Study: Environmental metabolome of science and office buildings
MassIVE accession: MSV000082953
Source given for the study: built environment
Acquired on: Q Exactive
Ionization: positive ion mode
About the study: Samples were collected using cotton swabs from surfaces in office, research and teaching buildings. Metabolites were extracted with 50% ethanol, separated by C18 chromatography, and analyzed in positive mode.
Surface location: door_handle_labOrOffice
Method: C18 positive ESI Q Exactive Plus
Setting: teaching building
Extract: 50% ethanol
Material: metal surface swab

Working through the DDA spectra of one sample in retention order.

MsmsSpectrum(title="F1", rtSec=6, z="1+", precursor=199.0964, mz=[55.0545, 57.0701, 67.0543, 69.0699, 71.0491, 74.0963, 81.0698, 83.0854, 85.0647, 93.0699, 95.0490, 95.0854, 97.0646, 97.1012, 99.0439, 107.0853, 111.0804, 121.1012, 135.0803, 139.0389, 139.0751, 140.0468, 153.0909, 156.0417, 163.0751, 163.1481, 171.0649, 181.0856], relInt=[27, 25, 23, 56, 32, 36, 39, 53, 24, 33, 64, 33, 26, 30, 29, 29, 30, 22, 40, 69, 34, 29, 32, 30, 31, 23, 32, 100], ion=["C4H7+ (C6H8O4 lost)", "C4H9+ (C6H6O4 lost)", "C5H7+ (C5H8O4 lost)", "C5H9+ (C5H6O4 lost)", "C4H7O+ (C6H8O3 lost)", "", "C6H9+ (C4H6O4 lost)", "C6H11+ (C4H4O4 lost)", "C5H9O+ (C5H6O3 lost)", "C7H9+ (C3H6O4 lost)", "C6H7O+ (C4H8O3 lost)", "C7H11+ (C3H4O4 lost)", "C6H9O+ (C4H6O3 lost)", "C7H13+ (C3H2O4 lost)", "C5H7O2+ (C5H8O2 lost)", "C8H11+ (C2H4O4 lost)", "C7H11O+ (C3H4O3 lost)", "C9H13+ (CH2O4 lost)", "C9H11O+ (CH2O2 + H2O lost)", "C7H7O3+ (C3H8O lost)", "C8H11O2+ (C2H4O2 lost)", "C7H8O3+•", "C9H13O2+ (CH2O2 lost)", "C7H8O4+•", "C10H11O2+ (2 H2O lost)", "", "C8H11O4+ (C2H4 lost)", "C10H13O3+ (H2O lost)"])
ID: C10H15O4+; most likely C10H14O4 as [M+H]+. No structure assigned.

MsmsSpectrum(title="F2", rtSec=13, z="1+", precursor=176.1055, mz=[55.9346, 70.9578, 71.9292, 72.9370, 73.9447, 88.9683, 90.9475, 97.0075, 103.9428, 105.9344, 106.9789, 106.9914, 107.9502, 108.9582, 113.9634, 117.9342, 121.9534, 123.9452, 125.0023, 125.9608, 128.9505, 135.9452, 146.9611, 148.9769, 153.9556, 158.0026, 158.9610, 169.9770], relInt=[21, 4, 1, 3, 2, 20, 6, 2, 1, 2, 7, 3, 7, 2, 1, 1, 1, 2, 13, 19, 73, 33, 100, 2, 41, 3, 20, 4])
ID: Unknown.

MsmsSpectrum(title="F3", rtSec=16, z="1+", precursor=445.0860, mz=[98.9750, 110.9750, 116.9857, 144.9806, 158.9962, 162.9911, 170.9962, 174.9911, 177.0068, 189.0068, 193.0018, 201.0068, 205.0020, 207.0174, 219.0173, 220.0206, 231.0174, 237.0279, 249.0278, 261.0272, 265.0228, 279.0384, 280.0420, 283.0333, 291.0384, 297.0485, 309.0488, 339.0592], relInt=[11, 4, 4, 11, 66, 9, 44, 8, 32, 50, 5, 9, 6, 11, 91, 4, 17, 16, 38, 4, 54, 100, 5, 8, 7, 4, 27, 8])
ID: Unassigned.

MsmsSpectrum(title="F4", rtSec=23, z="1+", precursor=169.0496, mz=[81.0334, 81.0698, 83.0490, 95.0490, 95.0854, 109.0283, 109.0647, 111.0439, 113.9635, 123.0802, 125.0596, 126.0310, 128.0190, 128.9505, 130.9816, 131.9740, 141.0544, 141.0907, 142.0582, 144.9973, 145.9884, 146.0295, 146.9611, 151.0384, 151.0751, 152.0702, 154.0259, 169.0491], relInt=[6, 8, 4, 7, 8, 34, 12, 9, 12, 15, 4, 15, 8, 10, 5, 9, 100, 6, 4, 11, 5, 4, 11, 4, 9, 11, 4, 80], ion=["C5H5O+ (C3H4O3 lost)", "C6H9+ (C2O4 lost)", "", "C6H7O+ (C2H2O3 lost)", "", "C6H5O2+ (C2H4O2 lost)", "", "C6H7O2+ (C2H2O2 lost)", "", "", "", "C6H6O3+•", "", "", "", "", "C7H9O3+ (CO lost)", "", "", "", "", "", "", "", "", "", "", "C8H9O4+ (precursor)"])
ID: C8H9O4+; most likely C8H8O4 as [M+H]+. No structure assigned.
Chance of each structure for C8H8O4 [M+H]+: 2,6-Dimethoxyquinone, COC1=CC(=O)C=C(OC)C1=O (18%); 2,5-Dimethoxy-1,4-benzoquinone, COC1=CC(=O)C(OC)=CC1=O (14%); 4,5-dimethoxycyclohexa-3,5-diene-1,2-dione, COC1=CC(=O)C(=O)C=C1OC (5%); 3,5-dimethoxycyclohexa-3,5-diene-1,2-dione, COC1=CC(=O)C(=O)C(OC)=C1 (4%); other (59%)

MsmsSpectrum(title="F5", rtSec=23, z="1+", precursor=166.0862, mz=[84.0443, 84.9596, 87.0440, 93.0697, 95.0490, 100.0230, 102.9701, 103.0541, 105.0334, 107.0489, 107.0854, 109.0283, 109.0646, 119.0491, 120.0806, 120.9807, 121.0648, 121.0840, 123.0439, 123.0804, 125.0594, 131.0490, 143.0019, 143.9961, 147.0551, 148.0751, 149.0596, 166.0858], relInt=[2, 25, 2, 2, 2, 5, 8, 2, 8, 3, 2, 7, 2, 2, 100, 5, 2, 6, 5, 2, 2, 4, 2, 3, 2, 2, 4, 22], ion=["", "", "", "", "", "", "", "", "C7H5O+ (C2H7NO lost)", "", "", "C6H5O2+ (C3H7N lost)", "", "", "C8H10N+ (CH2O2 lost)", "", "", "", "C7H7O2+ (C2H5N lost)", "", "", "", "", "", "", "", "", "C9H12NO2+ (precursor)"])
ID: Composition C9H12NO2+; not identified further.

MsmsSpectrum(title="F6", rtSec=24, z="1+", precursor=179.0702, mz=[55.0181, 56.9651, 73.0284, 85.0283, 87.0440, 91.0541, 94.0651, 95.0490, 97.0648, 105.0335, 105.0698, 119.0491, 127.0388, 132.0806, 133.0648, 133.1011, 137.0596, 145.0493, 147.0439, 148.0479, 151.0751, 153.0499, 155.9744, 157.0176, 161.0595, 162.0910, 166.0290, 179.0708], relInt=[25, 6, 36, 11, 9, 9, 13, 6, 5, 13, 11, 34, 7, 5, 16, 6, 9, 5, 100, 6, 8, 6, 6, 34, 47, 7, 10, 66], ion=["C3H3O+ (C7H8O2 lost)", "", "C3H5O2+ (C7H6O lost)", "C4H5O2+ (C6H6O lost)", "C4H7O2+ (C6H4O lost)", "C7H7+ (C3H4O3 lost)", "", "C6H7O+ (C4H4O2 lost)", "C6H9O+ (C4H2O2 lost)", "C7H5O+ (C3H6O2 lost)", "C8H9+ (C2H2O3 lost)", "C8H7O+ (C2H4O2 lost)", "C6H7O3+ (C4H4 lost)", "", "C9H9O+ (CH2O2 lost)", "", "C8H9O2+ (C2H2O lost)", "", "C9H7O2+ (CH4O lost)", "", "C9H11O2+ (CO lost)", "", "", "", "C10H9O2+ (H2O lost)", "", "", "C10H11O3+ (precursor)"])
ID: Composition C10H11O3+; not identified further.

MsmsSpectrum(title="F7", rtSec=25, z="1+", precursor=209.0805, mz=[55.0161, 55.0192, 84.9608, 87.0451, 93.0709, 99.0439, 103.0542, 107.0853, 121.0647, 122.0600, 123.0803, 129.0181, 131.0492, 133.1010, 143.9965, 145.0282, 147.0290, 149.0595, 149.0958, 151.1116, 159.0437, 163.0751, 167.9741, 177.0544, 181.0849, 191.0695, 191.1427, 209.0793], relInt=[8, 24, 12, 14, 11, 9, 9, 7, 27, 6, 8, 11, 12, 6, 7, 12, 8, 34, 11, 10, 7, 7, 7, 100, 6, 26, 7, 75], ion=["", "", "", "", "", "C5H7O2+ (C6H6O2 lost)", "C8H7+ (C3H6O4 lost)", "C8H11+ (C3H2O4 lost)", "C8H9O+ (C3H4O3 lost)", "", "C8H11O+ (C3H2O3 lost)", "C5H5O4+ (C6H8 lost)", "C9H7O+ (C2H6O3 lost)", "", "", "C9H5O2+ (C2H8O2 lost)", "", "C9H9O2+ (C2H4O2 lost)", "", "", "C10H7O2+ (CH6O2 lost)", "C10H11O2+ (CH2O2 lost)", "", "C10H9O3+ (CH4O lost)", "C10H13O3+ (CO lost)", "C11H11O3+ (H2O lost)", "", "C11H13O4+ (precursor)"])
ID: Composition C11H13O4+; not identified further.

MsmsSpectrum(title="F8", rtSec=28, z="1+", precursor=187.0964, mz=[67.0543, 71.0491, 79.0542, 81.0698, 84.0444, 85.0283, 85.0647, 88.0215, 95.0490, 95.0854, 97.0648, 99.0440, 99.0803, 105.0697, 109.0647, 111.0441, 113.0233, 123.0803, 127.0389, 127.0752, 137.0598, 141.0549, 141.0909, 142.1225, 151.0752, 169.0855, 170.0798, 187.0954], relInt=[18, 15, 14, 87, 12, 14, 14, 16, 13, 46, 18, 35, 46, 15, 47, 15, 19, 100, 20, 49, 12, 15, 95, 58, 41, 44, 15, 22], ion=["C5H7+ (C4H8O4 lost)", "C4H7O+ (C5H8O3 lost)", "C6H7+ (C3H8O4 lost)", "C6H9+ (C3H6O4 lost)", "", "C4H5O2+ (C5H10O2 lost)", "C5H9O+ (C4H6O3 lost)", "", "C6H7O+ (C3H8O3 lost)", "C7H11+ (C2H4O4 lost)", "C6H9O+ (C3H6O3 lost)", "C5H7O2+ (C4H8O2 lost)", "C6H11O+ (C3H4O3 lost)", "C8H9+ (CH6O4 lost)", "C7H9O+ (C2H6O3 lost)", "C6H7O2+ (C3H8O2 lost)", "C5H5O3+ (C4H10O lost)", "C8H11O+ (CH2O2 + H2O lost)", "C6H7O3+ (C3H8O lost)", "C7H11O2+ (C2H4O2 lost)", "C8H9O2+ (CH6O2 lost)", "C7H9O3+ (C2H6O lost)", "C8H13O2+ (CH2O2 lost)", "", "C9H11O2+ (2 H2O lost)", "C9H13O3+ (H2O lost)", "", "C9H15O4+ (precursor)"])
ID: C9H15O4+; most likely C9H14O4 as [M+H]+. No structure assigned.

MsmsSpectrum(title="F9", rtSec=32, z="1+", precursor=220.1182, mz=[57.0338, 60.0446, 81.0698, 85.0284, 85.0647, 87.0440, 90.0549, 95.0492, 95.0602, 99.0438, 109.0646, 113.0596, 121.0645, 125.0596, 132.1018, 137.0596, 139.0753, 141.0544, 143.0698, 149.0594, 167.0702, 173.1286, 174.0775, 176.1180, 179.0294, 185.0807, 203.0911, 220.1183], relInt=[14, 18, 12, 12, 26, 17, 28, 11, 12, 18, 12, 22, 17, 24, 14, 12, 27, 39, 17, 13, 35, 12, 25, 26, 35, 100, 32, 68], ion=["C3H5O+ (C6H13NO4 lost)", "", "C6H9+ (C3H9NO5 lost)", "C4H5O2+ (C5H13NO3 lost)", "C5H9O+ (C4H9NO4 lost)", "C4H7O2+ (C5H11NO3 lost)", "", "C6H7O+ (C3H11NO4 lost)", "", "C5H7O2+ (C4H11NO3 lost)", "C7H9O+ (C2H9NO4 lost)", "C6H9O2+ (C3H9NO3 lost)", "C8H9O+ (CH9NO4 lost)", "C7H9O2+ (C2H9NO3 lost)", "", "C8H9O2+ (CH9NO3 lost)", "C8H11O2+ (CH7NO3 lost)", "C7H9O3+ (C2H9NO2 lost)", "C7H11O3+ (C2H7NO2 lost)", "C9H9O2+ (H9NO3 lost)", "C9H11O3+ (2 H2O + NH3 lost)", "", "", "", "", "C9H13O4+ (H2O + NH3 lost)", "C9H15O5+ (NH3 lost)", "C9H18NO5+ (precursor)"])
ID: Composition C9H18NO5+; not identified further.

MsmsSpectrum(title="F10", rtSec=36, z="1+", precursor=291.0862, mz=[95.0491, 119.0492, 123.0439, 124.0471, 139.0388, 140.0422, 147.0439, 151.0389, 161.0594, 163.0388, 165.0544, 166.0580, 169.0492, 179.0701, 181.0495, 189.0544, 207.0650, 249.0758, 273.0748, 291.0862], relInt=[2, 2, 50, 2, 100, 5, 17, 3, 4, 2, 18, 1, 2, 3, 1, 1, 10, 2, 1, 7], ion=["C6H7O+ (C9H8O5 lost)", "C8H7O+ (C7H8O5 lost)", "C7H7O2+ (C8H8O4 lost)", "", "C7H7O3+ (C8H8O3 lost)", "", "C9H7O2+ (C6H8O4 lost)", "C8H7O3+ (C7H8O3 lost)", "C10H9O2+ (C5H6O4 lost)", "C9H7O3+ (C6H8O3 lost)", "C9H9O3+ (C6H6O3 lost)", "", "C8H9O4+ (C7H6O2 lost)", "C10H11O3+ (C5H4O3 lost)", "C9H9O4+ (C6H6O2 lost)", "C11H9O3+ (C4H6O3 lost)", "C11H11O4+ (C4H4O2 lost)", "C13H13O5+ (C2H2O lost)", "", "C15H15O6+ (precursor)"])
ID: [M+H]+ of epicatechin (C15H14O6); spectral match. Oc1cc(O)c2c(c1)OC(c1ccc(O)c(O)c1)C(O)C2 The spectrum does not separate it from 3`,4,4`,5,7-Pentahydroxyflavan (Oc1cc(O)c2c(c1)OC(c1ccc(O)c(O)c1)CC2O).

MsmsSpectrum(title="F11", rtSec=37, z="1+", precursor=159.1015, mz=[55.0180, 55.9347, 67.0543, 69.0700, 70.0652, 71.0491, 79.0178, 79.0542, 81.0698, 85.0283, 95.0491, 95.0855, 97.0647, 98.0680, 99.0439, 99.0804, 113.0596, 113.0960, 113.9636, 117.9594, 123.0440, 123.0803, 128.9506, 131.9742, 141.0548, 141.0909, 142.0947, 146.9610], relInt=[2, 1, 2, 1, 2, 5, 2, 1, 8, 2, 2, 14, 100, 5, 3, 2, 7, 2, 4, 1, 1, 9, 1, 2, 3, 58, 4, 1], ion=["", "", "", "", "", "C4H7O+ (C4H8O2 lost)", "", "", "C6H9+ (C2H6O3 lost)", "", "", "C7H11+ (CH2O2 + H2O lost)", "C6H9O+ (C2H6O2 lost)", "", "", "", "C6H9O2+ (C2H6O lost)", "", "", "", "", "C8H11O+ (2 H2O lost)", "", "", "", "C8H13O2+ (H2O lost)", "", ""])
ID: C8H15O3+; most likely C8H14O3 as [M+H]+. No structure assigned.

MsmsSpectrum(title="F12", rtSec=38, z="1+", precursor=187.0964, mz=[67.0543, 71.0492, 79.0542, 81.0699, 83.0855, 85.0284, 88.0215, 95.0855, 97.0648, 99.0441, 99.0804, 105.0699, 109.0648, 111.0442, 113.0233, 123.0803, 123.1167, 126.0913, 127.0391, 127.0753, 141.0909, 142.1225, 144.0254, 146.0600, 151.0752, 153.0307, 169.0858, 187.0964], relInt=[10, 9, 10, 75, 9, 9, 12, 34, 11, 14, 38, 10, 40, 9, 10, 77, 9, 29, 12, 39, 100, 22, 8, 37, 37, 16, 39, 20], ion=["C5H7+ (C4H8O4 lost)", "C4H7O+ (C5H8O3 lost)", "C6H7+ (C3H8O4 lost)", "C6H9+ (C3H6O4 lost)", "C6H11+ (C3H4O4 lost)", "C4H5O2+ (C5H10O2 lost)", "", "C7H11+ (C2H4O4 lost)", "C6H9O+ (C3H6O3 lost)", "C5H7O2+ (C4H8O2 lost)", "C6H11O+ (C3H4O3 lost)", "C8H9+ (CH6O4 lost)", "C7H9O+ (C2H6O3 lost)", "C6H7O2+ (C3H8O2 lost)", "C5H5O3+ (C4H10O lost)", "C8H11O+ (CH2O2 + H2O lost)", "", "", "C6H7O3+ (C3H8O lost)", "C7H11O2+ (C2H4O2 lost)", "C8H13O2+ (CH2O2 lost)", "", "", "", "C9H11O2+ (2 H2O lost)", "", "C9H13O3+ (H2O lost)", "C9H15O4+ (precursor)"])
ID: C9H15O4+; most likely C9H14O4 as [M+H]+. No structure assigned.
